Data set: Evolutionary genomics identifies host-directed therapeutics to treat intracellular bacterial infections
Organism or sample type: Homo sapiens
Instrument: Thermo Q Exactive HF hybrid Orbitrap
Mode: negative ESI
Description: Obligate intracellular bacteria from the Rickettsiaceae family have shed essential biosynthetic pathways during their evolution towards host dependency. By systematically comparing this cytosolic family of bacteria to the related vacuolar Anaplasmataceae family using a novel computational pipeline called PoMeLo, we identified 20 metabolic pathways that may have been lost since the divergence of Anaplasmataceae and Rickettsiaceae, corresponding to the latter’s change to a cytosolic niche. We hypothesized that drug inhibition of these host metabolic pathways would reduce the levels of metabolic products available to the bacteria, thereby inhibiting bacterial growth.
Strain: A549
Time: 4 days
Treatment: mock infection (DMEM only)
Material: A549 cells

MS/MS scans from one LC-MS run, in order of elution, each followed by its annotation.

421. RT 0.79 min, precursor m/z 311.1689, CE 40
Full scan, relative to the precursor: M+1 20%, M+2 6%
79.9565,1
109.1061,1
119.0490,1
170.0035,2
183.0114,45 C8H7O3S-
184.0189,1
197.0270,2 C9H9O3S-
225.0593,1
239.0746,1
247.2074,1
268.8236,1
283.7363,1
301.7928,2
311.1687,100 C17H27O3S- (precursor)
Interpretation: Likely formula C17H28O3S ([M-H]-, ion C17H27O3S-). (p = 0.98).
Candidates for C17H28O3S [M-H]-, with the chance of each: 4-undecan-3-ylbenzenesulfonic acid, CCCCCCCCC(CC)c1ccc(S(=O)(=O)O)cc1 0.13; 4-undecan-6-ylbenzenesulfonic acid, CCCCCC(CCCCC)c1ccc(S(=O)(=O)O)cc1 0.11; C11-LAS, CCCCCCC(CCCC)c1ccc(S(=O)(=O)O)cc1 0.07; 4-undecan-2-ylbenzenesulfonic acid, CCCCCCCCCC(C)c1ccc(S(=O)(=O)O)cc1 0.07; not listed 0.62

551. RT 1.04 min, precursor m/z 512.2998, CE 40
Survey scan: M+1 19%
156.8123,26
214.9765,22
227.2024,100 C14H27O2-
301.8031,28
410.9493,25
452.2774,63 C21H43NO7P- loss of C2H4O2
Interpretation: LPC 14:0, C22H46NO7P, [M+HCOO]-; lysophosphatidylcholine by its class-specific fragments.

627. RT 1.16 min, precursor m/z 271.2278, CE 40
223.2080,5
225.2219,52 C15H29O- loss of CH2O2
247.9243,4
271.2280,100 C16H31O3- (precursor)
Interpretation: Composition C16H31O3-; not identified further. (p = 0.92)

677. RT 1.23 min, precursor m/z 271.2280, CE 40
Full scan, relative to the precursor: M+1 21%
118.0236,5
205.0560,5
223.2070,6 C15H27O- loss of CH4O2
225.2222,53 C15H29O- loss of CH2O2
271.2281,100 C16H31O3- (precursor)
Interpretation: Composition C16H31O3-; not identified further. (p = 1.00)

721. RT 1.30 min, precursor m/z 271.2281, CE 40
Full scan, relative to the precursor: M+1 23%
80.0722,9
127.0954,8
213.1203,9
223.2074,8 C15H27O- loss of CH4O2
225.2220,51 C15H29O- loss of CH2O2
271.2278,100 C16H31O3- (precursor)
Interpretation: Composition C16H31O3-; not identified further. Likely class: Fatty Acyls. (p = 1.00)

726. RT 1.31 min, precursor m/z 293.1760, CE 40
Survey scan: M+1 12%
96.9591,26
136.0882,36
192.1149,32 C12H16O2-•
193.1593,73 C13H21O-
205.1217,10
220.1470,55 C14H20O2-•
221.1544,100 C14H21O2- loss of C3H4O2
236.1050,77 C13H16O4-•
249.1852,14 C16H25O2- loss of CO2
293.1764,74 C17H25O4- (precursor)
Interpretation: Level 4: C17H25O4-.

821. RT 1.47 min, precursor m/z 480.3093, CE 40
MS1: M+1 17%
78.9580,4
92.8670,4
95.9955,4
162.8016,4
255.2328,100 C16H31O2-
301.8008,8
367.8337,4
480.3089,10 C23H47NO7P- (precursor)
Interpretation: Composition C23H47NO7P-; not identified further. Possibly formed in the source. (p = 0.95)

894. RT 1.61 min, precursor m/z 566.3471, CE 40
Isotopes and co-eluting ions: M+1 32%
88.8915,9
210.0618,9
281.2491,100 C18H33O2-
298.0603,9
299.9439,10
301.7902,20
506.3247,39 C25H49NO7P- loss of C2H4O2
Interpretation: Fragments are those of a lysophosphatidylcholine. Mass fits LPC 18:1, C26H52NO7P, as [M+HCOO]-.

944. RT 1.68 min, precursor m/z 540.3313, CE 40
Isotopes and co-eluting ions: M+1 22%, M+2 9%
86.1159,16
255.1633,19 C17H21NO-•
255.2337,100 C16H31O2-
271.9955,16
480.3115,72
Interpretation: lysophosphatidylcholine; LPC 16:0; C24H50NO7P; [M+HCOO]-.

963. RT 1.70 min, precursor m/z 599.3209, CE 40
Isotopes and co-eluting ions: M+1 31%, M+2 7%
78.9577,38
96.9686,10 H2O4P-
121.0048,4
150.0674,4
152.9950,43 C3H6O5P-
241.0123,28 C6H10O8P-
252.2872,4
283.2646,64 C18H35O2-
288.8948,4
301.7910,10
344.6543,5
599.3207,100 C27H52O12P- (precursor)
Interpretation: Fragments are those of a lysophosphatidylinositol. Mass fits LPI 18:0, C27H53O12P, as [M-H]-.

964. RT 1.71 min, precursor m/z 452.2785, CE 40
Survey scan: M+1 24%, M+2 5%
50.9291,7
51.0195,6
78.9581,15 O3P-
140.0100,7
196.0380,6 C5H11NO5P-
255.2328,100 C16H31O2-
301.7781,13
452.2797,34 C21H43NO7P- (precursor)
Interpretation: Lipid: LPE 16:0 (C21H44NO7P, [M-H]-).

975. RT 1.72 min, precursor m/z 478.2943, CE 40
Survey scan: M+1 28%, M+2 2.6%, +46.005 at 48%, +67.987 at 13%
78.9581,6 O3P-
214.0476,3
281.2486,100 C18H33O2-
301.7802,3
418.3073,3
478.2976,11 C23H45NO7P- (precursor)
Interpretation: LPE 18:1, C23H46NO7P, [M-H]-; lysophosphatidylethanolamine by its class-specific fragments.

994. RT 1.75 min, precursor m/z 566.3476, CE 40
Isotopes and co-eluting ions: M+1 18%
78.9581,22 O3P-
85.0889,11
163.1691,13
222.8036,12
281.2488,100 C18H33O2-
318.8074,13
506.3248,83 C25H49NO7P- loss of C2H4O2
508.3210,12
Interpretation: LPC 18:1, C26H52NO7P, [M+HCOO]-; lysophosphatidylcholine by its class-specific fragments.

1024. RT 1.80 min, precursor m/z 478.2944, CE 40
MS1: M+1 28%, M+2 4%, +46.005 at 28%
78.9577,17
112.0120,3
149.1223,3
154.0552,4
196.0374,5 C5H11NO5P-
281.2483,100 C18H33O2-
301.7952,5
478.2936,34 C23H45NO7P- (precursor)
Interpretation: Level 3: LPE 18:1 | C23H46NO7P | [M-H]-.

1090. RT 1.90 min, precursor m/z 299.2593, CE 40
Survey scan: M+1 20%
59.0127,12
217.0022,15
253.2531,50 C17H33O- loss of CH2O2
256.0113,10
299.2591,100 C18H35O3- (precursor)
Interpretation: Composition C18H35O3-; not identified further. (p = 0.92)

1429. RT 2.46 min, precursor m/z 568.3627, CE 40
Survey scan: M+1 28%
78.9582,18 O3P-
128.0891,12
282.2665,13
283.2647,100 C18H35O2-
301.7880,20
508.3407,68 C25H51NO7P- loss of C2H4O2
Interpretation: LPC 18:0, C26H54NO7P, [M+HCOO]-; lysophosphatidylcholine by its class-specific fragments.

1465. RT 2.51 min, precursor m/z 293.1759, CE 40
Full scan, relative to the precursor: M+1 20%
64.0643,7
71.0126,8
86.8771,7
96.9590,27
136.0880,32
177.0926,12 C11H13O2-
192.1151,27 C12H16O2-•
193.1590,75 C13H21O-
205.1229,9 C13H17O2- loss of C4H8O2
220.1468,58 C14H20O2-•
221.1544,100 C14H21O2- loss of C3H4O2
236.1055,83 C13H16O4-•
249.1865,22 C16H25O2- loss of CO2
293.1770,48 C17H25O4- (precursor)
Interpretation: Precursor ion composition C17H25O4-; no structure assigned.

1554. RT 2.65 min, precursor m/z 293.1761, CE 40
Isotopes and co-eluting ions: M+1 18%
79.9563,8
96.9591,24
136.0884,28 C9H12O-•
177.0916,8 C11H13O2-
192.1152,26 C12H16O2-•
193.1595,69 C13H21O-
205.1251,9
220.1463,45 C14H20O2-•
221.1542,100 C14H21O2- loss of C3H4O2
221.1766,9
236.1053,73 C13H16O4-•
249.1853,18 C16H25O2- loss of CO2
293.1773,59 C17H25O4- (precursor)
Interpretation: Precursor ion composition C17H25O4-; no structure assigned.

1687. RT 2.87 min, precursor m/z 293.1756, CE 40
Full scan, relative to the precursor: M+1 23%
71.0128,6
93.9355,3
96.9589,17
136.0883,28 C9H12O-•
177.0917,6 C11H13O2-
192.1153,23 C12H16O2-•
193.1594,58 C13H21O-
205.1238,5 C13H17O2- loss of C4H8O2
220.1460,45 C14H20O2-•
221.1545,100 C14H21O2- loss of C3H4O2
236.0807,6
236.1052,67 C13H16O4-•
249.1860,21 C16H25O2- loss of CO2
293.1770,55 C17H25O4- (precursor)
Interpretation: Precursor ion composition C17H25O4-; no structure assigned.

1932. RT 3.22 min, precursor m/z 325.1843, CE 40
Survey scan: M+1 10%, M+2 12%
61.9871,5
85.0540,3
94.9452,3
183.0115,38 C8H7O3S-
301.7957,13
325.1846,100 C18H29O3S- (precursor)
Interpretation: Composition C18H29O3S-; not identified further. (p = 0.94)

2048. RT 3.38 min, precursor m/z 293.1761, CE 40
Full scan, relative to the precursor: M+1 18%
78.9834,5
96.9588,28
136.0882,25
177.0927,7 C11H13O2-
192.1151,25 C12H16O2-•
193.1591,62 C13H21O-
205.1223,12 C13H17O2- loss of C4H8O2
220.1464,56 C14H20O2-•
221.1539,100 C14H21O2- loss of C3H4O2
227.1529,5
236.1048,86 C13H16O4-•
249.1864,15 C16H25O2- loss of CO2
274.8811,7
293.1771,77 C17H25O4- (precursor)
Interpretation: The ion is best explained as C17H25O4-.

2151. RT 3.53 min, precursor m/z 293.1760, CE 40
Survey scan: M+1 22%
87.0027,4
93.0832,4
96.9588,24
136.0883,30 C9H12O-•
177.0920,10 C11H13O2-
192.1147,25 C12H16O2-•
193.1592,61 C13H21O-
205.1229,8 C13H17O2- loss of C4H8O2
220.1467,53 C14H20O2-•
221.1544,100 C14H21O2- loss of C3H4O2
236.0781,5
236.1052,78 C13H16O4-•
249.1848,19 C16H25O2- loss of CO2
293.1768,52 C17H25O4- (precursor)
Interpretation: Level 4: C17H25O4-.

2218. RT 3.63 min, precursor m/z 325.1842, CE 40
61.9872,8
62.9514,5
68.0517,5
68.0565,5
183.0114,42 C8H7O3S-
184.0205,8 C8H8O3S-•
301.7835,10
325.1854,100 C18H29O3S- (precursor)
Interpretation: Composition C18H29O3S-; not identified further. Likely class: Benzene and substituted derivatives. (p = 1.00)

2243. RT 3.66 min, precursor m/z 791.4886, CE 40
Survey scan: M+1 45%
59.0129,2
78.9579,3
110.8969,2
152.9950,8 C3H6O5P-
177.1508,2
253.2172,100 C16H29O2-
283.2439,13
301.7846,2
327.2327,43 C22H31O2-
349.8744,2
359.0563,2
791.4881,20 C44H72O10P- (precursor)
Interpretation: PG 16:1_22:6, C44H73O10P, [M-H]-; phosphatidylglycerol (or its isomer BMP) by its class-specific fragments.

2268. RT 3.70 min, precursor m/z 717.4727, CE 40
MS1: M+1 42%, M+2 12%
78.9580,2
83.9926,2
152.9949,4
218.1752,2
225.1857,4 C14H25O2-
253.1864,3
253.2173,100 C16H29O2-
301.7942,9
324.3629,2
717.4730,21 C38H70O10P- (precursor)
Interpretation: [M-H]- of PG 16:1_16:1, C38H71O10P (rule-based lipid annotation).

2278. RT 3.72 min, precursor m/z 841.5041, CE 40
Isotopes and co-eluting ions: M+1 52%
59.0127,11
61.9872,15
71.0431,10
152.9956,12 C3H6O5P-
283.2445,14
301.7960,28
303.2325,100 C20H31O2-
327.2342,61
495.9070,11
667.2407,12
841.5064,33 C48H74O10P- (precursor)
Interpretation: [M-H]- of PG 20:4_22:6, C48H75O10P (rule-based lipid annotation). Double-bond positions are not determined.

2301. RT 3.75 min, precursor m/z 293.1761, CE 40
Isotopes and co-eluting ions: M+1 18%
71.0128,7 C3H3O2-
71.9034,3
96.9590,20
136.0884,19 C9H12O-•
137.1681,3
192.1150,22 C12H16O2-•
193.1593,45 C13H21O-
205.1222,8
220.1461,42 C14H20O2-•
221.1544,100 C14H21O2- loss of C3H4O2
221.1792,4
236.1050,67 C13H16O4-•
249.1850,12 C16H25O2- loss of CO2
293.1773,50 C17H25O4- (precursor)
Interpretation: Level 4: C17H25O4-.

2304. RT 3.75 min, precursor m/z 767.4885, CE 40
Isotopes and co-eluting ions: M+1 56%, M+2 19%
229.9047,17
253.2173,100 C16H29O2-
277.2174,45 C18H29O2-
279.2331,40 C18H31O2-
299.8802,18
301.7862,26
303.2339,55
722.8979,18
767.4899,34 C42H72O10P- (precursor)
Interpretation: Likely formula C42H73O10P ([M-H]-, ion C42H72O10P-). Likely class: Glycerophospholipids. (p = 0.97)

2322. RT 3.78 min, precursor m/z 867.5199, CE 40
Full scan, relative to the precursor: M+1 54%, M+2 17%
64.0110,7
78.9579,8
83.8669,9
283.2428,20 C21H31-
301.8042,20
327.2328,59 C22H31O2-
329.2483,100 C22H33O2-
387.4526,9
867.5157,31 C50H76O10P- (precursor)
Interpretation: Likely formula C50H77O10P ([M-H]-, ion C50H76O10P-). Likely class: Glycerophospholipids. (p = 0.97)

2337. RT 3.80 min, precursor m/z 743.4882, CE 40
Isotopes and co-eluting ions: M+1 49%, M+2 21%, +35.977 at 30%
62.9662,5
78.9577,7
184.8506,6
253.2169,99 C16H29O2-
279.2330,100 C18H31O2-
301.8066,14
330.0005,5
333.3266,6
333.8322,5
743.4844,31 C40H72O10P- (precursor)
Interpretation: Likely formula C40H73O10P ([M-H]-, ion C40H72O10P-). (p = 0.94)
